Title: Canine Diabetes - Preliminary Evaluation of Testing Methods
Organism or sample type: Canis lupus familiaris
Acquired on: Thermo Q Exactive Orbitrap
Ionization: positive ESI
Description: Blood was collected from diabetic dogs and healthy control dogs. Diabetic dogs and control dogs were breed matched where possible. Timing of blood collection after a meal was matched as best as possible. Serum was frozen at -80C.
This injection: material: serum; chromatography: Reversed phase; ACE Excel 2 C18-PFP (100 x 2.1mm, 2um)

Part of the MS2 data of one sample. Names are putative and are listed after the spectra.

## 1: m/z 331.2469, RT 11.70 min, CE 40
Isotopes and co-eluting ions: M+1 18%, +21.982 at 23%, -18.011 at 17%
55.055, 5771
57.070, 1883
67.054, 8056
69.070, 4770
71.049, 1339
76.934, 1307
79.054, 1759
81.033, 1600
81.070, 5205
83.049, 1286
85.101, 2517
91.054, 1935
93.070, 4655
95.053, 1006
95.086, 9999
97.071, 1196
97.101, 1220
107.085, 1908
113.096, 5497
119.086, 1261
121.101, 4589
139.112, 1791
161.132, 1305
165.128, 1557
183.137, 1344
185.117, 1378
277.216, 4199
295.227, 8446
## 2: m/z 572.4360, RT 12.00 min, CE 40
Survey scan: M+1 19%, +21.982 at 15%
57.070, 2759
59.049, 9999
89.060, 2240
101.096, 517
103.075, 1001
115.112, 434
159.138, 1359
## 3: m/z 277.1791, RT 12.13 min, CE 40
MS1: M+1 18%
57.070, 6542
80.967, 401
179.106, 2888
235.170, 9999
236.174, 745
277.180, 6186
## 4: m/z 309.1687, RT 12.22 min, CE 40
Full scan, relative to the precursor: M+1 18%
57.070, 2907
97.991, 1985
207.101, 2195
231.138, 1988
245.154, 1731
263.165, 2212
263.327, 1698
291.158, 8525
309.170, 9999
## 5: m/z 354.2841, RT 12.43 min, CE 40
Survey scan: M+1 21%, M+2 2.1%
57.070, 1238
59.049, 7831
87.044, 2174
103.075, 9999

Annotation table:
1 (331.2469): Ion C18H35O5+, likely [M+H]+ of C18H34O5; structure open.
Peaks:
- 55.055 = C4H7+
- 57.070 = C4H9+
- 67.054 = C5H7+
- 69.070 = C5H9+
- 71.049 = C4H7O+
- 79.054 = C6H7+
- 81.033 = C5H5O+
- 81.070 = C6H9+
- 83.049 = C5H7O+
- 85.101 = C6H13+
- 91.054 = C7H7+
- 93.070 = C7H9+
- 95.086 = C7H11+
- 97.101 = C7H13+
- 107.085 = C8H11+
- 113.096 = C7H13O+
- 119.086 = C9H11+
- 121.101 = C9H13+
- 139.112 = C9H15O+
- 161.132 = C12H17+
- 165.128 = C11H17O+
- 185.117 = C10H17O3+
- 277.216 = C18H29O2+
- 295.227 = C18H31O3+
2 (572.4360): Ion C28H62NO10+, likely [M+NH4]+ of C28H58O10; structure open. Confidence 0.92.
Peaks:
- 57.070 = C4H9+
- 59.049 = C3H7O+
- 89.060 = C4H9O2+
- 101.096 = C6H13O+
- 103.075 = C5H11O2+
- 115.112 = C7H15O+
- 159.138 = C9H19O2+
3 (277.1791): The ion is C17H25O3+. Confidence 0.99.
Peaks:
- 57.070 = C4H9+
- 179.106 = C11H15O2+
- 235.170 = C15H23O2+
- 277.180 = C17H25O3+ precursor
4 (309.1687): The ion is C17H25O5+.
Ranked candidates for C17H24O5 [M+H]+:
- Cytosporin A, CCCCCC1=C(C=O)C2OC(C)(C)C(O)CC23OC3C1=O: 0.15
- CC(=O)C1(O)C(O)=C(C(=O)CC(C)C)C(=O)C1CC=C(C)C: 0.03
- none of these: 0.82
Peaks:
- 57.070 = C4H9+
- 207.101 = C12H15O3+
- 231.138 = C15H19O2+
- 245.154 = C16H21O2+
- 263.165 = C16H23O3+
- 291.158 = C17H23O4+
- 309.170 = C17H25O5+ precursor
5 (354.2841): Ion C17H40NO6+, likely [M+NH4]+ of C17H36O6; structure open. Class: Organooxygen compounds. Confidence 0.94.
Ranked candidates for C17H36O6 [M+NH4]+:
- CCCCOCCOCCOCOCCOCCOCCCC: 0.42
- none of these: 0.58
Peaks:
- 57.070 = C4H9+
- 59.049 = C3H7O+
- 87.044 = C4H7O2+
- 103.075 = C5H11O2+
